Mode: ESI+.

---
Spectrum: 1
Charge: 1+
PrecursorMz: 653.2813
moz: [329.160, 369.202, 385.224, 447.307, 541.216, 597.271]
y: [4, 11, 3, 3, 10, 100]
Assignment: Formula C36H39F3N2O6 ([M+H]+), rings plus double bonds: 17. No structure assigned. tR 28.5 min.
Fragment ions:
541.216: C29H31F2N2O6+
597.271: C34H38F3NO5+•

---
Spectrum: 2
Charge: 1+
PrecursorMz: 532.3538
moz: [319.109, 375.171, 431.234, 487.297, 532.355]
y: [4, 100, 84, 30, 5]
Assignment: Level 4: C31H50NO4P | [M+H]+. tR 14.7 min.
Fragment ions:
375.171: C21H28O4P+
431.234: C25H36O4P+
487.297: C29H44O4P+ (C2H7N lost)
532.355: C31H51NO4P+ precursor

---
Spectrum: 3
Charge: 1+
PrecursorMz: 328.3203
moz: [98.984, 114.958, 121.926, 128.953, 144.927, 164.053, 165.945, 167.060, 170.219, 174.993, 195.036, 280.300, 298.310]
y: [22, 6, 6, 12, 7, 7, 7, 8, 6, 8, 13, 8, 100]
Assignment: The ion is C20H42NO2+. Estimated probability 0.94. tR 35.6 min.
Fragment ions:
280.300: C19H38N+ (CH4O2 lost)
298.310: C19H40NO+ (CH2O lost)

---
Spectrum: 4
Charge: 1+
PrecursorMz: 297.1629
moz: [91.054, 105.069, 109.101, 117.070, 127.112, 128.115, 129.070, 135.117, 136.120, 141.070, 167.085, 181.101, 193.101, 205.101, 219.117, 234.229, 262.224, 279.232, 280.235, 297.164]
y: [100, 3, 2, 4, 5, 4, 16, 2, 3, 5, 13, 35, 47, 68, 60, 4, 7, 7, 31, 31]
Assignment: The ion is C23H21+. Estimated probability 0.94. tR 15.2 min.
Fragment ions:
91.054: C7H7+
129.070: C10H9+
141.070: C11H9+
167.085: C13H11+
181.101: C14H13+
193.101: C15H13+
205.101: C16H13+ (C7H8 lost)
219.117: C17H15+ (C6H6 lost)
297.164: C23H21+ precursor

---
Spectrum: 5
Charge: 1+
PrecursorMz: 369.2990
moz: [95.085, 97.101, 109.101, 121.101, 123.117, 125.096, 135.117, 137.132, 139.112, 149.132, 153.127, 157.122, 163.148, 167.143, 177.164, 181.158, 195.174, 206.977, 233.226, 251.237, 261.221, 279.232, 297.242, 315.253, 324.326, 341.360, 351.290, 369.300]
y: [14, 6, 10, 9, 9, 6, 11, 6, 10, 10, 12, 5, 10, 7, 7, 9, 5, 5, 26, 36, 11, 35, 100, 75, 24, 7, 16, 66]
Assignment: The ion is C22H41O4+. Estimated probability 0.92. tR 31.4 min.
Chance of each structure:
1,6-dioxacyclotetracosane-7,24-dione, O=C1CCCCCCCCCCCCCCCCC(=O)OCCCCO1 as [M+H]+: 0.25
O=C(O)CCCCCCCCCCCCCCCCC(=O)OCCCCO as [M+H-H2O]+ (in silico): 0.04
none of these: 0.71
Fragment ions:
95.085: C7H11+
97.101: C7H13+
109.101: C8H13+
121.101: C9H13+
123.117: C9H15+
125.096: C8H13O+
135.117: C10H15+
137.132: C10H17+
139.112: C9H15O+
149.132: C11H17+
153.127: C10H17O+
157.122: C9H17O2+
163.148: C12H19+
167.143: C11H19O+
177.164: C13H21+
181.158: C12H21O+
195.174: C13H23O+
233.226: C17H29+
251.237: C17H31O+
279.232: C18H31O2+ (C4H10O2 lost)
297.242: C18H33O3+ (C4H8O lost)
315.253: C18H35O4+ (C4H6 lost)
351.290: C22H39O3+ (H2O lost)
369.300: C22H41O4+ precursor

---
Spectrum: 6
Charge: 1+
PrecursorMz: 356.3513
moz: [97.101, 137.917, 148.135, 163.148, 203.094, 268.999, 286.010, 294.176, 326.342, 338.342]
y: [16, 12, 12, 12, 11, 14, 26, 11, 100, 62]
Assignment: The ion is C22H46NO2+. Estimated probability 0.99. tR 44.9 min.
Fragment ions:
97.101: C7H13+
163.148: C12H19+
326.342: C21H44NO+ (CH2O lost)
338.342: C22H44NO+ (H2O lost)

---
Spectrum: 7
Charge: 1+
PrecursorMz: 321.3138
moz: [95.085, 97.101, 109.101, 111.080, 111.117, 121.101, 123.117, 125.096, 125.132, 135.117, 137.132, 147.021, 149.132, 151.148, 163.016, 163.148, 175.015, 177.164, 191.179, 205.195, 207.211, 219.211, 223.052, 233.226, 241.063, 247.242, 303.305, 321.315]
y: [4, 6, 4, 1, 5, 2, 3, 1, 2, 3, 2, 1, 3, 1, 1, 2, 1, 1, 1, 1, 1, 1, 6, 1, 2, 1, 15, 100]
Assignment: The ion is C22H41O+. Likely class: Fatty Acyls. Estimated probability 1.00. tR 37.5 min.
Fragment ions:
95.085: C7H11+
97.101: C7H13+
109.101: C8H13+
111.080: C7H11O+
111.117: C8H15+
121.101: C9H13+
123.117: C9H15+
125.096: C8H13O+
125.132: C9H17+
135.117: C10H15+
137.132: C10H17+
149.132: C11H17+
151.148: C11H19+
163.148: C12H19+
177.164: C13H21+
191.179: C14H23+
205.195: C15H25+
207.211: C15H27+
219.211: C16H27+
233.226: C17H29+ (C5H12O lost)
247.242: C18H31+ (C4H10O lost)
303.305: C22H39+ (H2O lost)
321.315: C22H41O+ precursor

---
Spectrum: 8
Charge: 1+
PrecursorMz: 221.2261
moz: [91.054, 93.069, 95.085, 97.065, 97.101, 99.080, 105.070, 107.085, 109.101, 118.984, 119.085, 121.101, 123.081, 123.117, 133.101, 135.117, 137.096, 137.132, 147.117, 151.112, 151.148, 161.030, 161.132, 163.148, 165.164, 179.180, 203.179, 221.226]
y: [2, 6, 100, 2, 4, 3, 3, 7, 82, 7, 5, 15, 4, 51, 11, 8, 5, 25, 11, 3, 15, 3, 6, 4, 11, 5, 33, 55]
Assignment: The ion is C16H29+. Estimated probability 0.99. tR 21.7 min.
Fragment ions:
93.069: C7H9+
95.085: C7H11+
107.085: C8H11+
109.101: C8H13+
121.101: C9H13+
123.117: C9H15+ (C7H14 lost)
135.117: C10H15+ (C6H14 lost)
137.132: C10H17+ (C6H12 lost)
151.148: C11H19+ (C5H10 lost)
165.164: C12H21+ (C4H8 lost)
179.180: C13H23+ (C3H6 lost)
221.226: C16H29+ precursor

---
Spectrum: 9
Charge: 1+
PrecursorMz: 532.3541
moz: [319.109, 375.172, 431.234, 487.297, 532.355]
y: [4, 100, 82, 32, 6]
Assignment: C31H51NO4P+ fits the precursor and fragments; [M+H]+ of C31H50NO4P. Structure not assigned. tR 11.6 min.
Fragment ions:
375.172: C21H28O4P+
431.234: C25H36O4P+
487.297: C29H44O4P+ (C2H7N lost)
532.355: C31H51NO4P+ precursor

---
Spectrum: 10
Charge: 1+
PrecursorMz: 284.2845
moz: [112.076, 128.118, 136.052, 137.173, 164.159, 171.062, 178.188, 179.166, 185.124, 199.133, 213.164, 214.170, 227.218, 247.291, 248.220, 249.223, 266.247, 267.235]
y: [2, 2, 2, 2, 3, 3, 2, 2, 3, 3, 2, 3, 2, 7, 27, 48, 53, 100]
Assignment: No annotation. tR 26.2 min.

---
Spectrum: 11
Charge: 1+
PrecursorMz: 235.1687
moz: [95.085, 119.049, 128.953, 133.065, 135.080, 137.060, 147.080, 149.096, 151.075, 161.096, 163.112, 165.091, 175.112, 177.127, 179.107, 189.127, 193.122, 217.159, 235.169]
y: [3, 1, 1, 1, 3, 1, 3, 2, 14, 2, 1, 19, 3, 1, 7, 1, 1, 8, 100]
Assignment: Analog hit: Cashmeran | CC1C(C)(C)C2=C(C(=O)CCC2)C1(C)C | [M+H]+ | delta +27.9949 | +CO. So [M+H]+ of C15H22O2. The formula is firmer than the structure. tR 14.9 min.
Fragment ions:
95.085: C7H11+
119.049: C8H7O+
133.065: C9H9O+
135.080: C9H11O+
137.060: C8H9O2+ (C7H14 lost)
147.080: C10H11O+ (C5H12O lost)
149.096: C10H13O+ (C5H10O lost)
151.075: C9H11O2+ (C6H12 lost)
161.096: C11H13O+ (C4H10O lost)
163.112: C11H15O+ (C4H8O lost)
165.091: C10H13O2+ (C5H10 lost)
175.112: C12H15O+ (C3H8O lost)
177.127: C12H17O+ (C3H6O lost)
179.107: C11H15O2+ (C4H8 lost)
189.127: C13H17O+ (C2H6O lost)
193.122: C12H17O2+ (C3H6 lost)
217.159: C15H21O+ (H2O lost)
235.169: C15H23O2+ precursor

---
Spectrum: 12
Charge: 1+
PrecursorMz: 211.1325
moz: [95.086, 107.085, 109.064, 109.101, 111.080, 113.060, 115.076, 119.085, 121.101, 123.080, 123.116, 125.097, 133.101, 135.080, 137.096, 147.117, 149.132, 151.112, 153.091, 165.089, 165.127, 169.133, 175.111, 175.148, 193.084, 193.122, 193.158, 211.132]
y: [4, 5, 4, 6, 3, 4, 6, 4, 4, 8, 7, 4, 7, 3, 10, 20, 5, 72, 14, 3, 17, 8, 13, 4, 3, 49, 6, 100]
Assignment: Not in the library, but it fragments like Methyl jasmonate (CCC=CCC1C(=O)CCC1CC(=O)OC) offset by -14.0157 = -CH2. Ion C12H19O3+, neutral C12H18O3. The scaffold is a hypothesis. tR 5.4 min.
Fragment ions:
95.086: C7H11+
107.085: C8H11+
109.064: C7H9O+
109.101: C8H13+
111.080: C7H11O+
119.085: C9H11+ (C3H8O3 lost)
121.101: C9H13+ (C3H6O3 lost)
123.080: C8H11O+ (C4H8O2 lost)
123.116: C9H15+ (C3H4O3 lost)
133.101: C10H13+ (C2H6O3 lost)
135.080: C9H11O+ (C3H8O2 lost)
137.096: C9H13O+ (C3H6O2 lost)
147.117: C11H15+ (CH2O2 + H2O lost)
149.132: C11H17+ (CH2O3 lost)
151.112: C10H15O+ (C2H4O2 lost)
165.127: C11H17O+ (CH2O2 lost)
175.111: C12H15O+ (2 H2O lost)
193.122: C12H17O2+ (H2O lost)
211.132: C12H19O3+ precursor

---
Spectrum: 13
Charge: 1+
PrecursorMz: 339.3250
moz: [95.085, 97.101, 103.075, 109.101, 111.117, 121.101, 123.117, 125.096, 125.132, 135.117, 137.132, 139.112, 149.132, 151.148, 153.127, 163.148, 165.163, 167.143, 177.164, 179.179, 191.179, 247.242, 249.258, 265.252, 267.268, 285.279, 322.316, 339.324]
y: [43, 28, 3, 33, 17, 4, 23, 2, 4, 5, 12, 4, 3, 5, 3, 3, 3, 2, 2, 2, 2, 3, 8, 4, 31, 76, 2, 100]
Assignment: The ion is C22H43O2+. Estimated probability 0.98. tR 40.5 min.
Fragment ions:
95.085: C7H11+
97.101: C7H13+
109.101: C8H13+
111.117: C8H15+
121.101: C9H13+
123.117: C9H15+
125.132: C9H17+
135.117: C10H15+
137.132: C10H17+
139.112: C9H15O+
149.132: C11H17+
151.148: C11H19+
165.163: C12H21+
249.258: C18H33+ (C4H10O2 lost)
265.252: C18H33O+ (C4H10O lost)
267.268: C18H35O+ (C4H8O lost)
285.279: C18H37O2+ (C4H6 lost)
339.324: C22H43O2+ precursor

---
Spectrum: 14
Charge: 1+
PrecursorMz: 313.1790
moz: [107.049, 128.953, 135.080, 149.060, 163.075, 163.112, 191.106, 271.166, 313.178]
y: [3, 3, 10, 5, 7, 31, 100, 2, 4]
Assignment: The ion is C20H25O3+. Estimated probability 1.00. tR 14.4 min.
Fragment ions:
135.080: C9H11O+
149.060: C9H9O2+
163.075: C10H11O2+
163.112: C11H15O+
191.106: C12H15O2+
313.178: C20H25O3+ precursor

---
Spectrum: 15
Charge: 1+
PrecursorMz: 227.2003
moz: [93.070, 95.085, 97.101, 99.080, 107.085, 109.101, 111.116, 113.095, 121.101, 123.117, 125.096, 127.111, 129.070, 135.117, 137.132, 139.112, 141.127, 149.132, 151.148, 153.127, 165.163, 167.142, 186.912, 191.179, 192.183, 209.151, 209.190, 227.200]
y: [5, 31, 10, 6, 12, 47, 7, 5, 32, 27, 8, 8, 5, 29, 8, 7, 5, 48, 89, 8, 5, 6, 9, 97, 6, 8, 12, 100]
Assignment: The ion is C14H27O2+. Estimated probability 1.00. tR 9.2 min.
Fragment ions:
93.070: C7H9+
95.085: C7H11+
97.101: C7H13+
99.080: C6H11O+
107.085: C8H11+
109.101: C8H13+
111.116: C8H15+
113.095: C7H13O+
121.101: C9H13+
123.117: C9H15+
125.096: C8H13O+
127.111: C8H15O+
137.132: C10H17+ (C4H10O2 lost)
139.112: C9H15O+ (C5H12O lost)
141.127: C9H17O+ (C5H10O lost)
149.132: C11H17+ (C3H10O2 lost)
151.148: C11H19+ (C3H8O2 lost)
153.127: C10H17O+ (C4H10O lost)
165.163: C12H21+ (C2H6O2 lost)
167.142: C11H19O+ (C3H8O lost)
191.179: C14H23+ (2 H2O lost)
209.190: C14H25O+ (H2O lost)
227.200: C14H27O2+ precursor

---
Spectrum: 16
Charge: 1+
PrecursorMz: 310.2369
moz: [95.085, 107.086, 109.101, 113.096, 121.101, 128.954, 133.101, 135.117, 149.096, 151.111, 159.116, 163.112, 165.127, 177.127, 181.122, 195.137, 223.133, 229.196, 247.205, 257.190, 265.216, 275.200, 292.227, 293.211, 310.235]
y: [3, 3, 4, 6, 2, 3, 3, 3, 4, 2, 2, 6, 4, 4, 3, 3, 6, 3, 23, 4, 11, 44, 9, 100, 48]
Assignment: The ion is C18H32NO3+. Estimated probability 1.00. tR 8.8 min.
Fragment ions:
109.101: C8H13+
113.096: C7H13O+
163.112: C11H15O+
165.127: C11H17O+
223.133: C13H19O3+ (C5H13N lost)
247.205: C17H27O+ (CH5NO2 lost)
257.190: C18H25O+ (2 H2O + NH3 lost)
265.216: C17H29O2+ (CH3NO lost)
275.200: C18H27O2+ (H2O + NH3 lost)
292.227: C18H30NO2+ (H2O lost)
293.211: C18H29O3+ (NH3 lost)
310.235: C18H32NO3+ precursor

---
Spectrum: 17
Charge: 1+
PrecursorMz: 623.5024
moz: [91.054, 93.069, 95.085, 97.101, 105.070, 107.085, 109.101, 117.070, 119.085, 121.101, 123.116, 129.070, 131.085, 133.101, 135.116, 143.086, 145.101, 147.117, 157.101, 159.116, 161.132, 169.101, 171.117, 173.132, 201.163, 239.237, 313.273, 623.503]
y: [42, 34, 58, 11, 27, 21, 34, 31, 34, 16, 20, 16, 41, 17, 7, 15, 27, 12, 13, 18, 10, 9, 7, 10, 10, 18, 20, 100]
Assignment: Likely formula C41H68O5 ([M+H-H2O]+, ion C41H67O4+). Estimated probability 0.96. tR 42.5 min.
Fragment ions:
91.054: C7H7+
93.069: C7H9+
95.085: C7H11+
97.101: C7H13+
105.070: C8H9+
107.085: C8H11+
109.101: C8H13+
117.070: C9H9+
119.085: C9H11+
121.101: C9H13+
123.116: C9H15+
129.070: C10H9+
131.085: C10H11+
133.101: C10H13+
135.116: C10H15+
143.086: C11H11+
145.101: C11H13+
147.117: C11H15+
157.101: C12H13+
159.116: C12H15+
161.132: C12H17+
169.101: C13H13+
171.117: C13H15+
173.132: C13H17+
201.163: C15H21+
239.237: C16H31O+
313.273: C19H37O3+
623.503: C41H67O4+ precursor

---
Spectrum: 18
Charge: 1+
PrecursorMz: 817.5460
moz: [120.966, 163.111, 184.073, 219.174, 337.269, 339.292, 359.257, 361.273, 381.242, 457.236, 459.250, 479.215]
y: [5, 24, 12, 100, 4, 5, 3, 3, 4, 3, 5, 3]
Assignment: No confident match or formula. tR 38.3 min.

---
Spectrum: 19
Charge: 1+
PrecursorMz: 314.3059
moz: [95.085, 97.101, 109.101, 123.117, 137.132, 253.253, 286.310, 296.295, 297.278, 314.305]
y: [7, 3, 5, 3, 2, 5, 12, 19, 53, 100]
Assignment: C19H39NO2, seen as [M+H]+. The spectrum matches Heptadecanoyl Ethanolamide, CCCCCCCCCCCCCCCCC(=O)NCCO (MSI level 2). The spectrum does not place double bonds or branches. tR 25.4 min.
Fragment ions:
95.085: C7H11+
97.101: C7H13+
109.101: C8H13+
123.117: C9H15+
253.253: C17H33O+ (C2H7NO lost)
296.295: C19H38NO+ (H2O lost)
297.278: C19H37O2+ (NH3 lost)
314.305: C19H40NO2+ precursor

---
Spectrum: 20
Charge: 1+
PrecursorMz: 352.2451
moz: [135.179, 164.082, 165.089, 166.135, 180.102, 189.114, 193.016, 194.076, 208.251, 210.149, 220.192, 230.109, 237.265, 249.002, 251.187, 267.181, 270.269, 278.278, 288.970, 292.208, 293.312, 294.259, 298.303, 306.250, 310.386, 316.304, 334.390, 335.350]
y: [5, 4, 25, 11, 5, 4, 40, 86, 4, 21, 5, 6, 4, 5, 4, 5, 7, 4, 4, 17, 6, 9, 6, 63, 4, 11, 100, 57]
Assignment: Not annotated. tR 18.3 min.

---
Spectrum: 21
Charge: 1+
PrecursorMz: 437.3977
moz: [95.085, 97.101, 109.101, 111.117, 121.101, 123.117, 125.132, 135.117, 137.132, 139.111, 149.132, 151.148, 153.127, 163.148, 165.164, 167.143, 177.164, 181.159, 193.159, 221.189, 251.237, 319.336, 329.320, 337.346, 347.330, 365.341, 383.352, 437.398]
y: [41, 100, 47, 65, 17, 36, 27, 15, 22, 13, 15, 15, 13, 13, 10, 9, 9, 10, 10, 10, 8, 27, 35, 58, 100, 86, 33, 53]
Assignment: Best ion formula, uncertain: C28H53O3+. Estimated probability 0.72. tR 36.3 min.
Fragment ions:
95.085: C7H11+
97.101: C7H13+
109.101: C8H13+
111.117: C8H15+
121.101: C9H13+
123.117: C9H15+
125.132: C9H17+
135.117: C10H15+
137.132: C10H17+
139.111: C9H15O+
149.132: C11H17+
151.148: C11H19+
153.127: C10H17O+
163.148: C12H19+
165.164: C12H21+
167.143: C11H19O+
177.164: C13H21+
181.159: C12H21O+
193.159: C13H21O+
221.189: C15H25O+
251.237: C17H31O+
319.336: C23H43+
337.346: C23H45O+
347.330: C24H43O+ (C4H10O2 lost)
365.341: C24H45O2+ (C4H8O lost)
383.352: C24H47O3+ (C4H6 lost)
437.398: C28H53O3+ precursor

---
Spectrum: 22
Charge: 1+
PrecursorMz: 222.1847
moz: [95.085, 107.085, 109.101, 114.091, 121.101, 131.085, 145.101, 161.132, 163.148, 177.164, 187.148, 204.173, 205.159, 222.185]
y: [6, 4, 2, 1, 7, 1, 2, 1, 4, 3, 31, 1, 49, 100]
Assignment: The ion is C14H24NO+. Estimated probability 0.99. tR 18.8 min.
Fragment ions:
95.085: C7H11+
107.085: C8H11+
109.101: C8H13+
121.101: C9H13+
145.101: C11H13+ (C3H11NO lost)
163.148: C12H19+ (C2H5NO lost)
177.164: C13H21+ (CH3NO lost)
187.148: C14H19+ (H2O + NH3 lost)
205.159: C14H21O+ (NH3 lost)
222.185: C14H24NO+ precursor

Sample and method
Source: Homo sapiens
MS platform: LTQ Orbitrap Velos
Sample: treatment: MERS-CoV delta16 mutant infection; time: 7 hours; method: lipidomics, positive mode; material: Calu-3 2B4 cells
Dataset: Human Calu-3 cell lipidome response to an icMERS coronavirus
